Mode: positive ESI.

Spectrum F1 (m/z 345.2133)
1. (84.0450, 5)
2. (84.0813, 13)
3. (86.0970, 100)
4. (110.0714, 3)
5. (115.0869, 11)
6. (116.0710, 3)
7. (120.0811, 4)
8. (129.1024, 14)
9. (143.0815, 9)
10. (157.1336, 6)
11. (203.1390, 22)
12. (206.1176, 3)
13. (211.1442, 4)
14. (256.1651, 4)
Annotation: C15H29N4O5+; most likely C15H28N4O5 as [M+H]+. No structure assigned. Retention 2.9 min.
Candidates for C15H28N4O5 [M+H]+, with the chance of each: CC(C)CC(N)C(=O)NC(C)C(=O)NC(C)C(=O)NC(C)C(=O)O: 10% | not listed: 90%
Annotated peaks: 84.0450 = C4H6NO+ | 84.0813 = C5H10N+ | 86.0970 = C5H12N+ | 115.0869 = C5H11N2O+ | 129.1024 = C6H13N2O+ | 143.0815 = C6H11N2O2+ | 157.1336 = C8H17N2O+ | 203.1390 = C9H19N2O3+ | 211.1442 = C11H19N2O2+ | 256.1651 = C12H22N3O3+ (C3H7NO2 lost)

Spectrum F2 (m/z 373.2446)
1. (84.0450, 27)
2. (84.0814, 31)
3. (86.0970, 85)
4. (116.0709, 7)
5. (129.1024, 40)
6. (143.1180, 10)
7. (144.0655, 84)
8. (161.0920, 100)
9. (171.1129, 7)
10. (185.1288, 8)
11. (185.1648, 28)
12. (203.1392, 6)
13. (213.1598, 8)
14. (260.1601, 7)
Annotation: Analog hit: leucylvalyllysine | CC(C)CC(N)C(=O)NC(C(=O)NC(CCCCN)C(=O)O)C(C)C | [M+H]+ | delta +13.9793 | +O -H2. Formula C17H32N4O5, [M+H]+. Treat the relationship as a lead only. Retention 2.9 min.
Annotated peaks: 84.0450 = C4H6NO+ | 84.0814 = C5H10N+ | 86.0970 = C5H12N+ | 116.0709 = C5H10NO2+ | 129.1024 = C6H13N2O+ | 144.0655 = C6H10NO3+ | 161.0920 = C6H13N2O3+ | 185.1648 = C10H21N2O+ | 213.1598 = C11H21N2O2+ | 260.1601 = C11H22N3O4+

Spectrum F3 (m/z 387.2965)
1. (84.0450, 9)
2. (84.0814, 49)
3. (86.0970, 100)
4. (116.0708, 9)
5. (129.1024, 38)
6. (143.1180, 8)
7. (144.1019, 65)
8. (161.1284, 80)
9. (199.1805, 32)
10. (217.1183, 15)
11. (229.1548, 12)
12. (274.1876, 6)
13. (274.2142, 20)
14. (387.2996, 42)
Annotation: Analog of isoleucylisoleucyllysine (CCC(C)C(N)C(=O)NC(C(=O)NC(CCCCN)C(=O)O)C(C)CC); mass difference +14.0157, +CH2. Ion C19H39N4O4+, neutral C19H38N4O4. Probably one more CH2 (methylated form or homolog); the site is not known. The scaffold is a hypothesis. Retention 2.9 min.
Annotated peaks: 84.0450 = C4H6NO+ | 84.0814 = C5H10N+ | 86.0970 = C5H12N+ | 116.0708 = C5H10NO2+ | 129.1024 = C6H13N2O+ | 143.1180 = C7H15N2O+ | 144.1019 = C7H14NO2+ | 161.1284 = C7H17N2O2+ | 199.1805 = C11H23N2O+ | 387.2996 = C19H39N4O4+ precursor

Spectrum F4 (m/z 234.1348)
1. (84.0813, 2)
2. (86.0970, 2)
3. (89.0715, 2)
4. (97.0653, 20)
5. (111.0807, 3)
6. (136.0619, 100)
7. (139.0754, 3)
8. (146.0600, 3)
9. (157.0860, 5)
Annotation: Best ion formula, uncertain: C11H16N5O+. Class: Imidazopyrimidines. Retention 2.9 min.
Annotated peaks: 97.0653 = C6H9O+ | 136.0619 = C5H6N5+ (C6H10O lost)

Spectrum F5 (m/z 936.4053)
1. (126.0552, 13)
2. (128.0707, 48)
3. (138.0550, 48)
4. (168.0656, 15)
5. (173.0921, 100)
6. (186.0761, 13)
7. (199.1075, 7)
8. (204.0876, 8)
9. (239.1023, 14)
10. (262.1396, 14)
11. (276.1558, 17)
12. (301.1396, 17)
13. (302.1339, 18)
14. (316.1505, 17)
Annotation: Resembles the [M+H]+ spectrum of (NAG)(anNAM)-AemG (CC(=O)NC1C(OC2C3COC(O3)C(NC(C)=O)C2OC(C)C(=O)NC(C)C(=O)NC(CCC(=O)NC(CCCC(N)C(=O)O)C(=O)NCC(=O)O)C(=O)O)OC(CO)C(O)C1O, m/z 908.3731); the precursor differs by +C2H4. Likely C38H61N7O20, observed as [M+H]+. The formula is firmer than the structure. Retention 3.0 min.
Annotated peaks: 126.0552 = C6H8NO2+ | 128.0707 = C6H10NO2+ | 138.0550 = C7H8NO2+ | 168.0656 = C8H10NO3+ | 173.0921 = C7H13N2O3+ | 186.0761 = C8H12NO4+ | 239.1023 = C11H15N2O4+ | 276.1558 = C11H22N3O5+ | 301.1396 = C13H21N2O6+

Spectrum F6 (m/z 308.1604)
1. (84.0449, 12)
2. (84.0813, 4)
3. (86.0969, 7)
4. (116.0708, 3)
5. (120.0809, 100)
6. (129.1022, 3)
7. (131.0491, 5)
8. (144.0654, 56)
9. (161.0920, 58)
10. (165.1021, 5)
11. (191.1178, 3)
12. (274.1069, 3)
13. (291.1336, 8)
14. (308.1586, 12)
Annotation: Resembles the [M+H]+ spectrum of Phe-Gln (NC(=O)CCC(NC(=O)C(N)Cc1ccccc1)C(=O)O, m/z 294.1448); the precursor differs by +CH2. Likely C15H21N3O4, observed as [M+H]+. Suggests one more CH2 (methylated form or homolog). The scaffold is a hypothesis. Retention 3.0 min.
Annotated peaks: 84.0449 = C4H6NO+ | 84.0813 = C5H10N+ | 86.0969 = C5H12N+ | 120.0809 = C8H10N+ | 129.1022 = C6H13N2O+ | 131.0491 = C9H7O+ | 144.0654 = C6H10NO3+ | 161.0920 = C6H13N2O3+ | 165.1021 = C9H13N2O+ | 191.1178 = C11H15N2O+ | 291.1336 = C15H19N2O4+ (NH3 lost) | 308.1586 = C15H22N3O4+ precursor

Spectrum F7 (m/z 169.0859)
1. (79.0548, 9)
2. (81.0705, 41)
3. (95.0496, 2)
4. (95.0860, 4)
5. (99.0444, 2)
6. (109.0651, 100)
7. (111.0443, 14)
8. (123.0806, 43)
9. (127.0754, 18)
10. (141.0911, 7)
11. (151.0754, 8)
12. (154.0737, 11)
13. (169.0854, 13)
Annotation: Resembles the [M+H-H2O]+ spectrum of 3-hydroxy-4,6-nonadienoic acid (CCC=CC=CC(O)CC(=O)O, m/z 153.0910); the precursor differs by +O. Ion formula C9H13O3+. The link is tentative. Retention 3.1 min.
Annotated peaks: 79.0548 = C6H7+ (C3H6O3 lost) | 81.0705 = C6H9+ (C3H4O3 lost) | 95.0496 = C6H7O+ (C3H6O2 lost) | 99.0444 = C5H7O2+ (C4H6O lost) | 109.0651 = C7H9O+ (C2H4O2 lost) | 111.0443 = C6H7O2+ (C3H6O lost) | 123.0806 = C8H11O+ (CH2O2 lost) | 127.0754 = C7H11O2+ (C2H2O lost) | 151.0754 = C9H11O2+ (H2O lost) | 169.0854 = C9H13O3+ precursor

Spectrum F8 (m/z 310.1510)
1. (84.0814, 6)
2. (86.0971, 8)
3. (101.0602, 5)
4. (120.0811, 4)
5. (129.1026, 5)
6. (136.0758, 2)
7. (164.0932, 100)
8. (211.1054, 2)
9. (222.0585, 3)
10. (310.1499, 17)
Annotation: The ion is C13H20N5O4+. Retention 3.1 min.
Annotated peaks: 84.0814 = C5H10N+ | 86.0971 = C5H12N+ | 101.0602 = C5H9O2+ | 129.1026 = C6H13N2O+ | 164.0932 = C7H10N5+ | 310.1499 = C13H20N5O4+ precursor

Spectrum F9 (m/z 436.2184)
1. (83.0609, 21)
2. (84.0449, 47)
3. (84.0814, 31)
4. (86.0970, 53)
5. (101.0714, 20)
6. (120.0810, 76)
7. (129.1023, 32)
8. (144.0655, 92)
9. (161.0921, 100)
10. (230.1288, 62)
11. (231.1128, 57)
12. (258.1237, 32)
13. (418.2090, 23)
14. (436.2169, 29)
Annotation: C20H30N5O6+; most likely C20H29N5O6 as [M+H]+. No structure assigned. Class: Polypeptides. Retention 3.2 min.
Candidates for C20H29N5O6 [M+H]+, with the chance of each: COC(=O)C(CCC(N)=O)NC(=O)C(Cc1ccccc1)NC(=O)C(N)CCC(N)=O (in silico): 17% | not listed: 83%
Annotated peaks: 83.0609 = C4H7N2+ | 84.0449 = C4H6NO+ | 84.0814 = C5H10N+ | 86.0970 = C5H12N+ | 101.0714 = C4H9N2O+ | 120.0810 = C8H10N+ | 129.1023 = C6H13N2O+ | 144.0655 = C6H10NO3+ | 161.0921 = C6H13N2O3+ | 230.1288 = C13H16N3O+ | 231.1128 = C13H15N2O2+ | 258.1237 = C14H16N3O2+ | 418.2090 = C20H28N5O5+ (H2O lost) | 436.2169 = C20H30N5O6+ precursor

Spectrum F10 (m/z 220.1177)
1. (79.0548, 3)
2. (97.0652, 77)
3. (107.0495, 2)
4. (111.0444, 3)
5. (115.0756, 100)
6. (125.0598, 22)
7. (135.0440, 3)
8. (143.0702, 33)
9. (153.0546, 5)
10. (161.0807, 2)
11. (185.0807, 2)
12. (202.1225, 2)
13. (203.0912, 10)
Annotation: The ion is C9H18NO5+. Retention 3.3 min.
Annotated peaks: 97.0652 = C6H9O+ | 115.0756 = C6H11O2+ | 125.0598 = C7H9O2+ (C2H9NO3 lost) | 143.0702 = C7H11O3+ (C2H7NO2 lost) | 153.0546 = C8H9O3+ (CH9NO2 lost) | 203.0912 = C9H15O5+ (NH3 lost)

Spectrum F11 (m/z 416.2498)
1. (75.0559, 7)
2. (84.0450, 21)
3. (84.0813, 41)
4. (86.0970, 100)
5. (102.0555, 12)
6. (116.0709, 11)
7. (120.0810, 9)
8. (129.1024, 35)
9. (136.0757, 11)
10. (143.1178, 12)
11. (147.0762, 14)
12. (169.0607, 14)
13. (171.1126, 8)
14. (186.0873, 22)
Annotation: C18H34N5O6+; most likely C18H33N5O6 as [M+H]+. No structure assigned. Retention 3.3 min.
Annotated peaks: 75.0559 = C2H7N2O+ | 84.0450 = C4H6NO+ | 84.0813 = C5H10N+ | 86.0970 = C5H12N+ | 102.0555 = C4H8NO2+ | 116.0709 = C5H10NO2+ | 120.0810 = C8H10N+ | 129.1024 = C6H13N2O+ | 136.0757 = C8H10NO+ | 143.1178 = C7H15N2O+ | 147.0762 = C5H11N2O3+ | 169.0607 = C7H9N2O3+ | 171.1126 = C8H15N2O2+ | 186.0873 = C7H12N3O3+

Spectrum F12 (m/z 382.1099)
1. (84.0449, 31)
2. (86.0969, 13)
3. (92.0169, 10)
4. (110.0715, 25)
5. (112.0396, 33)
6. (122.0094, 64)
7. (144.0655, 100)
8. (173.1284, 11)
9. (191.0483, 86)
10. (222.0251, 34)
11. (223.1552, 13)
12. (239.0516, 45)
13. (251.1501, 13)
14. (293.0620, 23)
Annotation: C13H24N3O6S2+; most likely C13H23N3O6S2 as [M+H]+. No structure assigned. Class: Carboxylic acids and derivatives. Retention 3.3 min.
Annotated peaks: 84.0449 = C4H6NO+ | 86.0969 = C5H12N+ | 92.0169 = C2H6NOS+ | 110.0715 = C5H8N3+ | 112.0396 = C5H6NO2+ | 144.0655 = C6H10NO3+ | 173.1284 = C8H17N2O2+ | 191.0483 = C6H11N2O3S+ | 222.0251 = C7H12NO3S2+ | 239.0516 = C7H15N2O3S2+ | 251.1501 = C11H23O6+ | 293.0620 = C10H17N2O4S2+ (C3H7NO2 lost)

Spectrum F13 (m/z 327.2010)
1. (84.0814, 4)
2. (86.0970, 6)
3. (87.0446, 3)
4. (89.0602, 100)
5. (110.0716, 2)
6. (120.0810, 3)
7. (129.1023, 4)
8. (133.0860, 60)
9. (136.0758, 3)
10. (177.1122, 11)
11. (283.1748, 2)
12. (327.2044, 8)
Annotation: [M+H]+ of C14H30O8: heptaethylene glycol, OCCOCCOCCOCCOCCOCCOCCO. Class: Organooxygen compounds. Retention 3.4 min.
Candidates for C14H30O8 [M+H]+, with the chance of each: heptaethylene glycol, OCCOCCOCCOCCOCCOCCOCCO: 94% | not listed: 6%
Annotated peaks: 89.0602 = C4H9O2+ (*CCOCCO) | 177.1122 = C8H17O4+ (*CCOCCOCCOCCO) | 327.2044 = C14H31O8+ precursor

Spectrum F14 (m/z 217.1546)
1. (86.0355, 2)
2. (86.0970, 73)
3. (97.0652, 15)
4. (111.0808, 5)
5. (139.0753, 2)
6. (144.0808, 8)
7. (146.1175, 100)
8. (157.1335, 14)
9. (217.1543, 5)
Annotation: C10H21N2O3+; most likely C10H20N2O3 as [M+H]+. No structure assigned. Class: Carboxylic acids and derivatives. Retention 3.4 min.
Annotated peaks: 86.0970 = C5H12N+ | 97.0652 = C6H9O+ | 111.0808 = C7H11O+ | 146.1175 = C7H16NO2+ (C3H5NO lost) | 157.1335 = C8H17N2O+ (C2H4O2 lost) | 217.1543 = C10H21N2O3+ precursor

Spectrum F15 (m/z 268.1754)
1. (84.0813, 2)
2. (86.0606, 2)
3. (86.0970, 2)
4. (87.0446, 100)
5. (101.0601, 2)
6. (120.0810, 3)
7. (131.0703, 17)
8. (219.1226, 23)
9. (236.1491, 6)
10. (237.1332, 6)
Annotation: The ion is C11H26NO6+. Retention 3.5 min.
Annotated peaks: 87.0446 = C4H7O2+ | 131.0703 = C6H11O3+ | 219.1226 = C10H19O5+ (CH7NO lost) | 236.1491 = C10H22NO5+ (CH4O lost) | 237.1332 = C10H21O6+ (CH5N lost)

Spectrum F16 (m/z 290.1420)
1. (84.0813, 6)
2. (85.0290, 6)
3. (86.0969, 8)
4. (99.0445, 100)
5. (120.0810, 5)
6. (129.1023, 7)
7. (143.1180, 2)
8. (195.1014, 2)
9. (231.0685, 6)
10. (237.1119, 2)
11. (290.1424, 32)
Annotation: The ion is C13H24NO4S+. Retention 3.5 min.
Annotated peaks: 84.0813 = C5H10N+ | 85.0290 = C4H5O2+ | 86.0969 = C5H12N+ | 99.0445 = C5H7O2+ | 120.0810 = C8H10N+ | 231.0685 = C10H15O4S+ (C3H9N lost) | 290.1424 = C13H24NO4S+ precursor

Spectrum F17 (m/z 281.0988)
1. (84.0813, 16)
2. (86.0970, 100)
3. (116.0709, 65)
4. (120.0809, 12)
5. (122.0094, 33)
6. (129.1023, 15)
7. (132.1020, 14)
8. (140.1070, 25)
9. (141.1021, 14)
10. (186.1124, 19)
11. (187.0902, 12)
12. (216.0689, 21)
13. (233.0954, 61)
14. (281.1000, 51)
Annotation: C10H21N2O3S2+; most likely C10H20N2O3S2 as [M+H]+. No structure assigned. Class: Carboxylic acids and derivatives. Retention 3.5 min.
Candidates for C10H20N2O3S2 [M+H]+, with the chance of each: CCC(C)C(NC(=O)C(N)CSSC)C(=O)O (in silico): 15% | CSSCC(N)C(=O)NC(CC(C)C)C(=O)O (in silico): 5% | not listed: 80%
Annotated peaks: 84.0813 = C5H10N+ | 86.0970 = C5H12N+ | 116.0709 = C5H10NO2+ | 120.0809 = C8H10N+ | 122.0094 = C3H8NS2+ | 129.1023 = C6H13N2O+ | 132.1020 = C6H14NO2+ | 140.1070 = C8H14NO+ | 141.1021 = C7H13N2O+ | 186.1124 = C9H16NO3+ (CH5NS2 lost) | 187.0902 = C8H15N2OS+ (C2H6O2S lost) | 216.0689 = C9H14NO3S+ (CH7NS lost) | 233.0954 = C9H17N2O3S+ (CH4S lost) | 281.1000 = C10H21N2O3S2+ precursor

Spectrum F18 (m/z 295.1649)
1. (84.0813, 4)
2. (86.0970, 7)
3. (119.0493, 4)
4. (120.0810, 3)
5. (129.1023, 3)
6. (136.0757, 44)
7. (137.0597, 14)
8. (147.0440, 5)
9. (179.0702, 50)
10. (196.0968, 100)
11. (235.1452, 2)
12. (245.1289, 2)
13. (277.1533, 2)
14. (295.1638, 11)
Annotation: C15H23N2O4+; most likely C15H22N2O4 as [M+H]+. No structure assigned. Retention 3.6 min.
Candidates for C15H22N2O4 [M+H]+, with the chance of each: COC(=O)C(Cc1ccc(O)cc1)NC(=O)C(N)C(C)C: 18% | not listed: 82%
Annotated peaks: 86.0970 = C5H12N+ | 119.0493 = C8H7O+ | 136.0757 = C8H10NO+ | 137.0597 = C8H9O2+ | 147.0440 = C9H7O2+ | 179.0702 = C10H11O3+ | 196.0968 = C10H14NO3+ (C5H9NO lost) | 295.1638 = C15H23N2O4+ precursor

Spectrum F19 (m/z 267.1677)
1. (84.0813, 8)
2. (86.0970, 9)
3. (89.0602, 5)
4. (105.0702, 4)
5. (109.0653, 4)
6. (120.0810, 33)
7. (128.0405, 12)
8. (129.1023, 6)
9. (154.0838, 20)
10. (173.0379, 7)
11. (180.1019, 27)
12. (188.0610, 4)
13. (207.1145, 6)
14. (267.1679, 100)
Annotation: C12H24N2NaO3+; most likely C12H24N2O3 as [M+Na]+. No structure assigned. Class: Carboxylic acids and derivatives. Retention 3.6 min.
Annotated peaks: 84.0813 = C5H10N+ | 86.0970 = C5H12N+ | 105.0702 = C8H9+ | 109.0653 = C7H9O+ | 120.0810 = C8H10N+ | 129.1023 = C6H13N2O+ | 154.0838 = C6H13NNaO2+ | 180.1019 = C10H14NO2+ (C2H10NNaO lost) | 267.1679 = C12H24N2NaO3+ precursor

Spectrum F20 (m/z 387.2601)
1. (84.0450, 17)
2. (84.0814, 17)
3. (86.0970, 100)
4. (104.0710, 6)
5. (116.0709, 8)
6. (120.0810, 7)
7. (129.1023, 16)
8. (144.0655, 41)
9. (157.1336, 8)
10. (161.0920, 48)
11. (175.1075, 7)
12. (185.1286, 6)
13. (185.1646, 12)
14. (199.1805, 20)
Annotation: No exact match. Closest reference: isoleucylisoleucyllysine, CCC(C)C(N)C(=O)NC(C(=O)NC(CCCCN)C(=O)O)C(C)CC ([M+H]+ 373.2809), shifted by +13.9793 (+O -H2). Formula C18H34N4O5, [M+H]+. Probably CH2 oxidized to a carbonyl; the site is not known. Treat the relationship as a lead only. Retention 3.6 min.
Annotated peaks: 84.0450 = C4H6NO+ | 84.0814 = C5H10N+ | 86.0970 = C5H12N+ | 116.0709 = C5H10NO2+ | 120.0810 = C8H10N+ | 129.1023 = C6H13N2O+ | 144.0655 = C6H10NO3+ | 161.0920 = C6H13N2O3+ | 199.1805 = C11H23N2O+

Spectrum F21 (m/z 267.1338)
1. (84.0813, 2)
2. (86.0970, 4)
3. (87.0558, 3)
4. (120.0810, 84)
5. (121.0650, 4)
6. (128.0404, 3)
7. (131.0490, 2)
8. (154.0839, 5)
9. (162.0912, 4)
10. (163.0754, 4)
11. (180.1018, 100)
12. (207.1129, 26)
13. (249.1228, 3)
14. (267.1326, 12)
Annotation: Level 3: related to the [M+H]+ ion of 3-hydroxypentanoyl phenylalanine, CCC(O)CC(=O)NC(Cc1ccccc1)C(=O)O, with +N -CH (+0.9952 Da). Likely C13H18N2O4, observed as [M+H]+. The scaffold is a hypothesis. Retention 3.6 min.
Annotated peaks: 120.0810 = C8H10N+ | 121.0650 = C8H9O+ | 131.0490 = C9H7O+ | 163.0754 = C10H11O2+ | 180.1018 = C10H14NO2+ (C3H5NO2 lost) | 207.1129 = C11H15N2O2+ (C2H4O2 lost) | 267.1326 = C13H19N2O4+ precursor

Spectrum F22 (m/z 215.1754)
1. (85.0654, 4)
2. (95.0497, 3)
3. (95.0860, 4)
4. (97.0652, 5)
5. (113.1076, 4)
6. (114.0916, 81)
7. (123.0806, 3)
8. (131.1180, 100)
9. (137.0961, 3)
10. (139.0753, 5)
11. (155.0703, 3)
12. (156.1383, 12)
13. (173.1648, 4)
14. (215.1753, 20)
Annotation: C11H23N2O2+; most likely C11H22N2O2 as [M+H]+. No structure assigned. Retention 3.7 min.
Annotated peaks: 85.0654 = C5H9O+ | 97.0652 = C6H9O+ | 113.1076 = C6H13N2+ | 114.0916 = C6H12NO+ | 131.1180 = C6H15N2O+ (C5H8O lost) | 156.1383 = C9H18NO+ (C2H5NO lost) | 173.1648 = C9H21N2O+ (C2H2O lost) | 215.1753 = C11H23N2O2+ precursor

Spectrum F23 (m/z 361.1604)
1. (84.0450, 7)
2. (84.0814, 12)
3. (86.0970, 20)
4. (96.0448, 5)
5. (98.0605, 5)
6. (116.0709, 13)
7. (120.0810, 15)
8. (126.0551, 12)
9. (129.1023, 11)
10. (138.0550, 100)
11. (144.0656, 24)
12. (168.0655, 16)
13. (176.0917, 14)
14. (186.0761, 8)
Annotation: Best ion formula, uncertain: C15H25N2O8+. Retention 3.7 min.
Candidates, with the chance of each: COC(=O)C(C)NC(=O)C(C)OC1C(O)C2COC(O2)C1NC(C)=O as [M+H]+ (in silico): 9% | COC(=O)C(C)NC(=O)C(C)OC1C(O)C(CO)OC(O)C1NC(C)=O as [M+H-H2O]+ (in silico): 4% | not listed: 87%
Annotated peaks: 84.0450 = C4H6NO+ | 84.0814 = C5H10N+ | 86.0970 = C5H12N+ | 96.0448 = C5H6NO+ | 98.0605 = C5H8NO+ | 116.0709 = C5H10NO2+ | 120.0810 = C8H10N+ | 126.0551 = C6H8NO2+ | 129.1023 = C6H13N2O+ | 138.0550 = C7H8NO2+ | 144.0656 = C6H10NO3+ | 168.0655 = C8H10NO3+ | 176.0917 = C7H14NO4+ | 186.0761 = C8H12NO4+

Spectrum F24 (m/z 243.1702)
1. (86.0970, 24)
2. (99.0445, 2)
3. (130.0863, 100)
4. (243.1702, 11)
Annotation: C12H23N2O3+; most likely C12H22N2O3 as [M+H]+. No structure assigned. Class: Carboxylic acids and derivatives. Retention 3.7 min.
Annotated peaks: 86.0970 = C5H12N+ | 130.0863 = C6H12NO2+ | 243.1702 = C12H23N2O3+ precursor

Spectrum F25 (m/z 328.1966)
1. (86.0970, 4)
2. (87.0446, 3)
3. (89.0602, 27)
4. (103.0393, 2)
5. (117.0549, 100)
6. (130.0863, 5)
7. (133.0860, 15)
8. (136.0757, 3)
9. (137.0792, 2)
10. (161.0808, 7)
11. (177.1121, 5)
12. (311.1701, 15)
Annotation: The ion is C13H30NO8+. Class: Carboxylic acids and derivatives. Retention 3.7 min.
Annotated peaks: 89.0602 = C4H9O2+ | 117.0549 = C5H9O3+ | 161.0808 = C7H13O4+ | 177.1121 = C8H17O4+ | 311.1701 = C13H27O8+ (NH3 lost)

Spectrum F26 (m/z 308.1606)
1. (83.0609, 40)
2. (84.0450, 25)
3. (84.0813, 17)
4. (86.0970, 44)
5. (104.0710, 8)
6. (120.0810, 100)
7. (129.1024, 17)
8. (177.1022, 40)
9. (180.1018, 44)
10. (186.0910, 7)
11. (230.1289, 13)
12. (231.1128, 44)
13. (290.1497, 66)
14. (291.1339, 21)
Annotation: C15H22N3O4+; most likely C15H21N3O4 as [M+H]+. No structure assigned. Class: Carboxylic acids and derivatives. Retention 3.8 min.
Candidates for C15H21N3O4 [M+H]+, with the chance of each: COC(=O)C(Cc1ccccc1)NC(=O)C(N)CCC(N)=O (in silico): 21% | not listed: 79%
Annotated peaks: 83.0609 = C4H7N2+ | 84.0450 = C4H6NO+ | 84.0813 = C5H10N+ | 86.0970 = C5H12N+ | 104.0710 = C4H10NO2+ | 120.0810 = C8H10N+ | 129.1024 = C6H13N2O+ | 177.1022 = C10H13N2O+ | 180.1018 = C10H14NO2+ | 186.0910 = C12H12NO+ | 230.1289 = C13H16N3O+ (C2H6O3 lost) | 231.1128 = C13H15N2O2+ (C2H7NO2 lost) | 290.1497 = C15H20N3O3+ (H2O lost) | 291.1339 = C15H19N2O4+ (NH3 lost)

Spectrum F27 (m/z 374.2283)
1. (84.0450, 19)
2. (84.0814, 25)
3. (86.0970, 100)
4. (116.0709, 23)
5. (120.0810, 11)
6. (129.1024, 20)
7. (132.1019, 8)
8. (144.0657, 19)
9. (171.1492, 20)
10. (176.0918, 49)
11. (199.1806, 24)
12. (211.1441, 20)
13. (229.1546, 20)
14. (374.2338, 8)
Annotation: C17H32N3O6+; most likely C17H31N3O6 as [M+H]+. No structure assigned. Retention 3.8 min.
Candidates for C17H31N3O6 [M+H]+, with the chance of each: Leu-Leu-Glu, CC(C)CC(N)C(=O)NC(CC(C)C)C(=O)NC(CCC(=O)O)C(=O)O: 13% | Ile-Ile-Glu, CCC(C)C(N)C(=O)NC(C(=O)NC(CCC(=O)O)C(=O)O)C(C)CC: 5% | not listed: 82%
Annotated peaks: 84.0450 = C4H6NO+ | 84.0814 = C5H10N+ | 86.0970 = C5H12N+ | 116.0709 = C5H10NO2+ | 120.0810 = C8H10N+ | 129.1024 = C6H13N2O+ | 132.1019 = C6H14NO2+ | 144.0657 = C6H10NO3+ | 171.1492 = C9H19N2O+ | 176.0918 = C7H14NO4+ | 199.1806 = C11H23N2O+ | 211.1441 = C11H19N2O2+ | 229.1546 = C11H21N2O3+

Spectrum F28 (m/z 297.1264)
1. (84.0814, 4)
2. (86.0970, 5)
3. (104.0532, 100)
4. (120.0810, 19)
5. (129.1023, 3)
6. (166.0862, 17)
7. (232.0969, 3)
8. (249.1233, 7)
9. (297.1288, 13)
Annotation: Tentative: H-Met-Phe-OH (C14H20N2O3S, [M+H]+), CSCCC(N)C(=O)NC(Cc1ccccc1)C(=O)O, or a close isomer. Retention 3.8 min.
Annotated peaks: 84.0814 = C5H10N+ | 86.0970 = C5H12N+ | 104.0532 = C4H10NS+ | 120.0810 = C8H10N+ | 166.0862 = C9H12NO2+ | 232.0969 = C13H14NO3+ (CH7NS lost) | 249.1233 = C13H17N2O3+ (CH4S lost) | 297.1288 = C14H21N2O3S+ precursor

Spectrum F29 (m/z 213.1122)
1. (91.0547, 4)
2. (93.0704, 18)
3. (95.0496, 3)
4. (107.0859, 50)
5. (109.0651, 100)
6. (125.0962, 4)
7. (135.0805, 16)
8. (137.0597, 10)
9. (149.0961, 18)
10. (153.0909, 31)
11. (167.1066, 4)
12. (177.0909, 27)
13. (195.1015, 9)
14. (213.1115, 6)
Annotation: The ion is C11H17O4+. Retention 3.8 min.
Annotated peaks: 93.0704 = C7H9+ | 107.0859 = C8H11+ | 109.0651 = C7H9O+ | 125.0962 = C8H13O+ (C3H4O3 lost) | 135.0805 = C9H11O+ (C2H6O3 lost) | 137.0597 = C8H9O2+ (C3H8O2 lost) | 149.0961 = C10H13O+ (CH2O2 + H2O lost) | 153.0909 = C9H13O2+ (C2H4O2 lost) | 167.1066 = C10H15O2+ (CH2O2 lost) | 177.0909 = C11H13O2+ (2 H2O lost) | 195.1015 = C11H15O3+ (H2O lost) | 213.1115 = C11H17O4+ precursor

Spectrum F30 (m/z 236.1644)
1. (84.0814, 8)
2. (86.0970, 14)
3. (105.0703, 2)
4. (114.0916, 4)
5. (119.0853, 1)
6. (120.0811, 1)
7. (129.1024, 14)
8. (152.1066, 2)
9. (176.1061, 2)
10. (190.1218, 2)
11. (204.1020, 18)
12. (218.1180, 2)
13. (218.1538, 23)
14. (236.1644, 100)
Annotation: The ion is C14H22NO2+. Retention 3.9 min.
Annotated peaks: 84.0814 = C5H10N+ | 86.0970 = C5H12N+ | 105.0703 = C8H9+ | 114.0916 = C6H12NO+ | 119.0853 = C9H11+ | 120.0811 = C8H10N+ | 152.1066 = C9H14NO+ (C5H8O lost) | 218.1538 = C14H20NO+ (H2O lost) | 236.1644 = C14H22NO2+ precursor

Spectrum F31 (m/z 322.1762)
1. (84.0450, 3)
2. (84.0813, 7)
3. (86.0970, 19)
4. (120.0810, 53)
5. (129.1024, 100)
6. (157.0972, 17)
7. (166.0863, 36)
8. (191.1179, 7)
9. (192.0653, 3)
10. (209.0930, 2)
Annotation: C16H24N3O4+; most likely C16H23N3O4 as [M+H]+. No structure assigned. Retention 3.9 min.
Annotated peaks: 84.0813 = C5H10N+ | 86.0970 = C5H12N+ | 120.0810 = C8H10N+ | 129.1024 = C6H13N2O+ | 157.0972 = C7H13N2O2+ | 166.0863 = C9H12NO2+ | 191.1179 = C11H15N2O+

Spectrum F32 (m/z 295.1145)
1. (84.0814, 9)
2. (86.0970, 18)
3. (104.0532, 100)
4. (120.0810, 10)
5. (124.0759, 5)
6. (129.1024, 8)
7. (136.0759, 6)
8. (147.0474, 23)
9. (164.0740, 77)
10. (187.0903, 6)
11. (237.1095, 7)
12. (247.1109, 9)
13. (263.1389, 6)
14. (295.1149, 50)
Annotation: C11H23N2O3S2+; most likely C11H22N2O3S2 as [M+H]+. No structure assigned. Class: Carboxylic acids and derivatives. Retention 3.9 min.
Candidates for C11H22N2O3S2 [M+H]+, with the chance of each: COC(=O)C(CCSC)NC(=O)C(N)CCSC (in silico): 19% | not listed: 81%
Annotated peaks: 84.0814 = C5H10N+ | 86.0970 = C5H12N+ | 104.0532 = C4H10NS+ | 120.0810 = C8H10N+ | 124.0759 = C7H10NO+ | 129.1024 = C6H13N2O+ | 136.0759 = C8H10NO+ | 147.0474 = C6H11O2S+ | 164.0740 = C6H14NO2S+ | 187.0903 = C8H15N2OS+ | 237.1095 = C9H21N2OS2+ (C2H2O2 lost) | 247.1109 = C10H19N2O3S+ (CH4S lost) | 295.1149 = C11H23N2O3S2+ precursor

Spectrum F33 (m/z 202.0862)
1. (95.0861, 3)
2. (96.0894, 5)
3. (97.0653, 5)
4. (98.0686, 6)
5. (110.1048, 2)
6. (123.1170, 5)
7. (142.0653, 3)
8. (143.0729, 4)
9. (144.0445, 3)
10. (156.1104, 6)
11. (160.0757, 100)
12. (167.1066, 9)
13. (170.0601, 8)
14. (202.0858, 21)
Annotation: The ion is C12H12NO2+. Retention 3.9 min.
Annotated peaks: 97.0653 = C6H9O+ | 160.0757 = C10H10NO+ (C2H2O lost) | 170.0601 = C11H8NO+ (CH4O lost) | 202.0858 = C12H12NO2+ precursor

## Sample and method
Source given for the study: environmental samples
Instrument: Q Exactive
Run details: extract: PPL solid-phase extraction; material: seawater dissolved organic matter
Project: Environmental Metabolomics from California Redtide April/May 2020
